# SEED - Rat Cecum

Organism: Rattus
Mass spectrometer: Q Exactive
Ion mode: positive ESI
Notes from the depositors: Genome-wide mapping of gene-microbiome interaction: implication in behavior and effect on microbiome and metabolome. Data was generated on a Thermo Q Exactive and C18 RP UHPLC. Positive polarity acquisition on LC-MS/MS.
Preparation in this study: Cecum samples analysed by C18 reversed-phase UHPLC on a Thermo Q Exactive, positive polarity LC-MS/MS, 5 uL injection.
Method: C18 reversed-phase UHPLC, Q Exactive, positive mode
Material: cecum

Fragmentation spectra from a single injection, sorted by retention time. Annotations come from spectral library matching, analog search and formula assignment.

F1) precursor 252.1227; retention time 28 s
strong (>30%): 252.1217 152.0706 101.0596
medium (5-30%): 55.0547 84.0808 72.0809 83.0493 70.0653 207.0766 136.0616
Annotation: Composition C13H18NO4+; not identified further.
Peak assignments: 55.0547 C4H7+ | 70.0653 C4H8N+ | 72.0809 C4H10N+ | 83.0493 C5H7O+ | 84.0808 C5H10N+ | 101.0596 C5H9O2+ | 152.0706 C8H10NO2+ | 252.1217 C13H18NO4+ (precursor)

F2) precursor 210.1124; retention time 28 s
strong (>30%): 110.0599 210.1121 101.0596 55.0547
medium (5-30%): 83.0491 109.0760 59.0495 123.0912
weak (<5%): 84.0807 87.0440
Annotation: Composition C11H16NO3+; not identified further.
Peak assignments: 55.0547 C4H7+ | 59.0495 C3H7O+ | 83.0491 C5H7O+ | 84.0807 C5H10N+ | 87.0440 C4H7O2+ | 101.0596 C5H9O2+ | 110.0599 C6H8NO+ | 210.1121 C11H16NO3+ (precursor)

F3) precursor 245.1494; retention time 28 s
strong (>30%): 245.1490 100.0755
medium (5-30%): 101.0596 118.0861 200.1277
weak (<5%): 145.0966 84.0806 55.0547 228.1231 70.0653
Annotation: Composition C11H21N2O4+; not identified further.
Peak assignments: 55.0547 C4H7+ | 70.0653 C4H8N+ | 84.0806 C5H10N+ | 100.0755 C5H10NO+ | 101.0596 C5H9O2+ | 118.0861 C5H12NO2+ | 145.0966 C6H13N2O2+ | 200.1277 C10H18NO3+ loss of CH3NO | 228.1231 C11H18NO4+ loss of NH3 | 245.1490 C11H21N2O4+ (precursor)

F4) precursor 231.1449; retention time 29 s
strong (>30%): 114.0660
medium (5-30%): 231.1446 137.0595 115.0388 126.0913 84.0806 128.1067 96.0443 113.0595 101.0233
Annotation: Ion C9H19N4O3+, likely [M+H]+ of C9H18N4O3; structure open. Likely class: Carboxylic acids and derivatives.
Peak assignments: 84.0806 C5H10N+ | 96.0443 C5H6NO+ | 101.0233 C4H5O3+ | 113.0595 C6H9O2+ | 114.0660 C4H8N3O+ | 115.0388 C5H7O3+ | 126.0913 C7H12NO+ | 128.1067 C7H14NO+ | 231.1446 C9H19N4O3+ (precursor)
Structure candidates for C9H18N4O3 [M+H]+, most likely first: CC(C)C(NC(=O)CN(C)C(=N)N)C(=O)O (0.30) | CC(NC(=N)N)C(=O)NC(C(=O)O)C(C)C (in silico) (0.07) | other (0.63)

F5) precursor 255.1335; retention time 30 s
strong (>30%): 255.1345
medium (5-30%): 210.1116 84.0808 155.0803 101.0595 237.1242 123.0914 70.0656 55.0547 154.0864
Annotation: Composition C12H19N2O4+; not identified further.
Peak assignments: 55.0547 C4H7+ | 70.0656 C4H8N+ | 84.0808 C5H10N+ | 101.0595 C5H9O2+ | 123.0914 C7H11N2+ | 154.0864 C8H12NO2+ | 155.0803 C7H11N2O2+ | 210.1116 C11H16NO3+ loss of CH3NO | 255.1345 C12H19N2O4+ (precursor)
Structure candidates for C12H18N2O4 [M+H]+, most likely first: Pyridosine, Cc1cc(=O)c(O)cn1CCCCC(N)C(=O)O (0.17) | other (0.83)

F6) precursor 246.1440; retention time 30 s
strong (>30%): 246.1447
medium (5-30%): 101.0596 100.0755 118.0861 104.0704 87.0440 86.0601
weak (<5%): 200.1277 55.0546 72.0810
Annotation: Composition C10H20N3O4+; not identified further.
Peak assignments: 55.0546 C4H7+ | 72.0810 C4H10N+ | 86.0601 C4H8NO+ | 87.0440 C4H7O2+ | 100.0755 C5H10NO+ | 101.0596 C5H9O2+ | 104.0704 C4H10NO2+ | 118.0861 C5H12NO2+ | 246.1447 C10H20N3O4+ (precursor)

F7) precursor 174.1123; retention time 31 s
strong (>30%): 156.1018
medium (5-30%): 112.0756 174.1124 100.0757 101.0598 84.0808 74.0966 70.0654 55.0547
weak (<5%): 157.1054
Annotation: Composition C8H16NO3+; not identified further.
Peak assignments: 55.0547 C4H7+ | 70.0654 C4H8N+ | 74.0966 C4H12N+ | 84.0808 C5H10N+ loss of C3H6O3 | 100.0757 C5H10NO+ loss of C3H6O2 | 101.0598 C5H9O2+ loss of C3H7NO | 112.0756 C6H10NO+ loss of C2H6O2 | 156.1018 C8H14NO2+ loss of H2O | 174.1124 C8H16NO3+ (precursor)

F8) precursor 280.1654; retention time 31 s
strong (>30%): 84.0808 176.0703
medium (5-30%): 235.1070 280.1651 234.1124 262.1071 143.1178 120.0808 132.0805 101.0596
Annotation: Composition C14H22N3O3+; not identified further.
Peak assignments: 84.0808 C5H10N+ | 101.0596 C5H9O2+ | 120.0808 C8H10N+ | 132.0805 C9H10N+ | 143.1178 C7H15N2O+ | 176.0703 C10H10NO2+ | 234.1124 C13H16NO3+ loss of CH6N2 | 235.1070 C12H15N2O3+ loss of C2H7N | 280.1651 C14H22N3O3+ (precursor)

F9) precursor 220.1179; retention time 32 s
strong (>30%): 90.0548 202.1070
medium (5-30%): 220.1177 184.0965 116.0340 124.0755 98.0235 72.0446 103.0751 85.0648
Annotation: [M+H]+ of pantothenic acid (C9H17NO5); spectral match. CC(C)(CO)C(O)C(=O)NCCC(=O)O A positional isomer or stereoisomer could give the same spectrum.
Peak assignments: 72.0446 C3H6NO+ | 85.0648 C5H9O+ | 90.0548 C3H8NO2+ | 98.0235 C4H4NO2+ | 103.0751 C5H11O2+ (piece *C(O)C(C)(C)CO) | 116.0340 C4H6NO3+ (piece *C(=O)NCCC(=O)O) | 124.0755 C7H10NO+ loss of C2H8O4 | 184.0965 C9H14NO3+ loss of 2 H2O | 202.1070 C9H16NO4+ loss of H2O | 220.1177 C9H18NO5+ (precursor)

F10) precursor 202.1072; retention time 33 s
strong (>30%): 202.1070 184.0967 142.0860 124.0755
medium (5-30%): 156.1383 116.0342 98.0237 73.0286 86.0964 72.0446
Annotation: Composition C9H16NO4+; not identified further.
Peak assignments: 72.0446 C3H6NO+ | 73.0286 C3H5O2+ | 86.0964 C5H12N+ | 98.0237 C4H4NO2+ | 116.0342 C4H6NO3+ loss of C5H10O | 124.0755 C7H10NO+ loss of C2H6O3 | 142.0860 C7H12NO2+ loss of C2H4O2 | 184.0967 C9H14NO3+ loss of H2O | 202.1070 C9H16NO4+ (precursor)

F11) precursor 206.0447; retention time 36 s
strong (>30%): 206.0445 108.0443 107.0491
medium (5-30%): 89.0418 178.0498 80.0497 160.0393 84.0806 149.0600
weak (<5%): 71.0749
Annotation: Best ion formula, uncertain: C10H8NO4+.
Peak assignments: 107.0491 C7H7O+ loss of C3HNO3 | 108.0443 C6H6NO+ loss of C4H2O3 | 160.0393 C9H6NO2+ loss of CH2O2 | 178.0498 C9H8NO3+ loss of CO | 206.0445 C10H8NO4+ (precursor)
Structure candidates for C10H7NO4 [M+H]+, most likely first: xanthurenic acid, O=C(O)c1cc(O)c2cccc(O)c2n1 (0.42) | other (0.58)

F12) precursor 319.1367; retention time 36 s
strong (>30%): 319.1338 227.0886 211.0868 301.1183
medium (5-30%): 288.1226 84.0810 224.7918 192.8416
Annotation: No confident match or formula.

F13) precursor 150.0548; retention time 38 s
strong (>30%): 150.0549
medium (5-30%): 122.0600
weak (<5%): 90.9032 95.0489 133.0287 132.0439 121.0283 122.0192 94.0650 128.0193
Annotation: Composition C8H8NO2+; not identified further.
Peak assignments: 94.0650 C6H8N+ loss of C2O2 | 95.0489 C6H7O+ loss of C2HNO | 121.0283 C7H5O2+ loss of CH3N | 122.0600 C7H8NO+ loss of CO | 132.0439 C8H6NO+ loss of H2O | 133.0287 C8H5O2+ loss of NH3 | 150.0549 C8H8NO2+ (precursor)

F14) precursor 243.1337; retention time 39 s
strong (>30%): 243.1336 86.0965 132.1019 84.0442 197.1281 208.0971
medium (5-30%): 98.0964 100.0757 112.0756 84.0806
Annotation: Composition C11H19N2O4+; not identified further. Likely class: Carboxylic acids and derivatives.
Peak assignments: 84.0442 C4H6NO+ | 84.0806 C5H10N+ | 86.0965 C5H12N+ | 98.0964 C6H12N+ | 100.0757 C5H10NO+ | 112.0756 C6H10NO+ | 132.1019 C6H14NO2+ | 197.1281 C10H17N2O2+ loss of CH2O2 | 208.0971 C11H14NO3+ loss of H2O + NH3 | 243.1336 C11H19N2O4+ (precursor)

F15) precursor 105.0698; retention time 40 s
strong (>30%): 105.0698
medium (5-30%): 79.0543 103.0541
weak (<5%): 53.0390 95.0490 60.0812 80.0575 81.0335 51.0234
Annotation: Composition C8H9+; not identified further.
Peak assignments: 53.0390 C4H5+ loss of C4H4 | 79.0543 C6H7+ loss of C2H2 | 105.0698 C8H9+ (precursor)

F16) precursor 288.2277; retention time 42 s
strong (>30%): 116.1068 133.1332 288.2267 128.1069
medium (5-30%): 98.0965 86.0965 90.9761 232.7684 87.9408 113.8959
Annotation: Ion C14H30N3O3+, likely [M+H]+ of C14H29N3O3; structure open.
Peak assignments: 86.0965 C5H12N+ | 98.0965 C6H12N+ | 116.1068 C6H14NO+ | 128.1069 C7H14NO+ | 133.1332 C6H17N2O+ | 288.2267 C14H30N3O3+ (precursor)

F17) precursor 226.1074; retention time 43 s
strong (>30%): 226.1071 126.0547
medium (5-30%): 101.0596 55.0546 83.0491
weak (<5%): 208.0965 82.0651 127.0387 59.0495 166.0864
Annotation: Ion C11H16NO4+, likely [M+H]+ of C11H15NO4; structure open.
Peak assignments: 55.0546 C4H7+ | 59.0495 C3H7O+ | 82.0651 C5H8N+ | 83.0491 C5H7O+ | 101.0596 C5H9O2+ | 126.0547 C6H8NO2+ | 127.0387 C6H7O3+ loss of C5H9NO | 208.0965 C11H14NO3+ loss of H2O | 226.1071 C11H16NO4+ (precursor)
Structure candidates for C11H15NO4 [M+H]+, most likely first: 5-(3-hydroxy-2-methyl-4-oxo-1-pyridinyl)pentanoic acid, Cc1c(O)c(=O)ccn1CCCCC(=O)O (0.17) | Cc1cc(O)cc(=O)n1CCCCC(=O)O (in silico) (0.06) | other (0.77)

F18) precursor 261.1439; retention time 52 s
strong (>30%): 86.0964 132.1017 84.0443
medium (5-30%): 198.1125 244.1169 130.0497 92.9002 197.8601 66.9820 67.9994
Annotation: Neutral formula C11H20N2O5 ([M+H]+); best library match gamma-Glutamylleucine, SMILES CC(C)CC(NC(=O)CCC(N)C(=O)O)C(=O)O. A positional isomer or stereoisomer could give the same spectrum.
Peak assignments: 84.0443 C4H6NO+ | 86.0964 C5H12N+ | 130.0497 C5H8NO3+ | 132.1017 C6H14NO2+ | 198.1125 C10H16NO3+ loss of CH5NO2 | 244.1169 C11H18NO5+ loss of NH3

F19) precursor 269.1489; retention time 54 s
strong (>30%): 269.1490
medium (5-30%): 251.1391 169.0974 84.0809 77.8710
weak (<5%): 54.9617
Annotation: Best ion formula, uncertain: C13H21N2O4+.
Peak assignments: 84.0809 C5H10N+ | 169.0974 C8H13N2O2+ | 251.1391 C13H19N2O3+ loss of H2O | 269.1490 C13H21N2O4+ (precursor)
Structure candidates for C13H20N2O4 [M+H]+, most likely first: CNC(=O)C1(C)CCN(C(=O)C(C)=C(C)C(=O)O)C1 (0.23) | other (0.77)

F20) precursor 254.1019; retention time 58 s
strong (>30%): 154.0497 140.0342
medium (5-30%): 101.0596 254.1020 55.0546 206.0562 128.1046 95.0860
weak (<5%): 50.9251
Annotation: Composition C12H16NO5+; not identified further.
Peak assignments: 55.0546 C4H7+ | 95.0860 C7H11+ | 101.0596 C5H9O2+ | 140.0342 C6H6NO3+ | 154.0497 C7H8NO3+ | 254.1020 C12H16NO5+ (precursor)

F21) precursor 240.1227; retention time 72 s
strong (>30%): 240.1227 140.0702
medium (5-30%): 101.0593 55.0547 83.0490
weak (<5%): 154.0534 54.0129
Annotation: Composition C12H18NO4+; not identified further.
Peak assignments: 55.0547 C4H7+ | 83.0490 C5H7O+ | 101.0593 C5H9O2+ | 140.0702 C7H10NO2+ | 240.1227 C12H18NO4+ (precursor)
Structure candidates for C12H17NO4 [M+H]+, most likely first: CCc1c(O)c(=O)ccn1CCCCC(=O)O (in silico) (0.17) | other (0.83)

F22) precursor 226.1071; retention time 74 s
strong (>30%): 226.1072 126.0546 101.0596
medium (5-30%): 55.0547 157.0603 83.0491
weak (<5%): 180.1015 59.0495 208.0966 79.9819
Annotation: Best ion formula, uncertain: C11H16NO4+.
Peak assignments: 55.0547 C4H7+ | 59.0495 C3H7O+ | 83.0491 C5H7O+ | 101.0596 C5H9O2+ | 126.0546 C6H8NO2+ | 180.1015 C10H14NO2+ loss of CH2O2 | 226.1072 C11H16NO4+ (precursor)
Structure candidates for C11H15NO4 [M+H]+, most likely first: 5-(3-hydroxy-2-methyl-4-oxo-1-pyridinyl)pentanoic acid, Cc1c(O)c(=O)ccn1CCCCC(=O)O (0.35) | other (0.65)

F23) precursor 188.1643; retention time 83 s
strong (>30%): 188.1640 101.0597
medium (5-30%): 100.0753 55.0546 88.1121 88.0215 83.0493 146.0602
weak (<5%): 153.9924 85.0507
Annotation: Ion C10H22NO2+, likely [M+H]+ of C10H21NO2; structure open.
Peak assignments: 55.0546 C4H7+ | 83.0493 C5H7O+ | 88.1121 C5H14N+ | 100.0753 C5H10NO+ loss of C5H12O | 101.0597 C5H9O2+ loss of C5H13N | 188.1640 C10H22NO2+ (precursor)

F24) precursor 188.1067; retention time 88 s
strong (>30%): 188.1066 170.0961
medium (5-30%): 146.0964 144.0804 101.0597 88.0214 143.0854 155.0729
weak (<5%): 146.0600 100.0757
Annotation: Composition C12H14NO+; not identified further.
Peak assignments: 100.0757 C5H10NO+ loss of C7H4 | 143.0854 C11H11+ loss of CH3NO | 144.0804 C10H10N+ loss of C2H4O | 146.0600 C9H8NO+ loss of C3H6 | 146.0964 C10H12N+ loss of C2H2O | 155.0729 C11H9N+• | 170.0961 C12H12N+ loss of H2O | 188.1066 C12H14NO+ (precursor)

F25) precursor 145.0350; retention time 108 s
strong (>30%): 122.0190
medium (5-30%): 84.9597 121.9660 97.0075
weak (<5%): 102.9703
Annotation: Not annotated.

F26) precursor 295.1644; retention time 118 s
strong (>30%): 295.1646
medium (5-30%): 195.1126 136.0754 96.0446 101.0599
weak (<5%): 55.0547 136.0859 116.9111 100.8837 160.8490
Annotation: Composition C15H23N2O4+; not identified further.
Peak assignments: 55.0547 C4H7+ | 96.0446 C5H6NO+ | 101.0599 C5H9O2+ | 136.0754 C8H10NO+ | 195.1126 C10H15N2O2+ | 295.1646 C15H23N2O4+ (precursor)

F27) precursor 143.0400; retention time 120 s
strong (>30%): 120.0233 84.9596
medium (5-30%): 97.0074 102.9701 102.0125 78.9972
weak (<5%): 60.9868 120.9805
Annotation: Unassigned.

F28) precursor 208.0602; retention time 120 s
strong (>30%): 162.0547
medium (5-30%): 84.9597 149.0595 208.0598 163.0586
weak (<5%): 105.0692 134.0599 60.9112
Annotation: Ion C10H10NO4+, likely [M+H]+ of C10H9NO4; structure open.
Peak assignments: 105.0692 C8H9+ | 149.0595 C9H9O2+ loss of CHNO2 | 162.0547 C9H8NO2+ loss of CH2O2 | 208.0598 C10H10NO4+ (precursor)

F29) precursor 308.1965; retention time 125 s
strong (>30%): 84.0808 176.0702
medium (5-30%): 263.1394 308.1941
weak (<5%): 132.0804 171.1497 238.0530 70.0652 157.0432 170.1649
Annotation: Composition C16H26N3O3+; not identified further.
Peak assignments: 70.0652 C4H8N+ | 84.0808 C5H10N+ | 132.0804 C9H10N+ | 171.1497 C9H19N2O+ | 176.0702 C10H10NO2+ | 263.1394 C14H19N2O3+ loss of C2H7N | 308.1941 C16H26N3O3+ (precursor)

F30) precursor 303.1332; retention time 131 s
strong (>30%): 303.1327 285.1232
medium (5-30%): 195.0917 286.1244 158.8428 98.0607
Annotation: Ion C16H19N2O4+, likely [M+H]+ of C16H18N2O4; structure open.
Peak assignments: 98.0607 C5H8NO+ | 195.0917 C13H11N2+ | 285.1232 C16H17N2O3+ loss of H2O | 303.1327 C16H19N2O4+ (precursor)
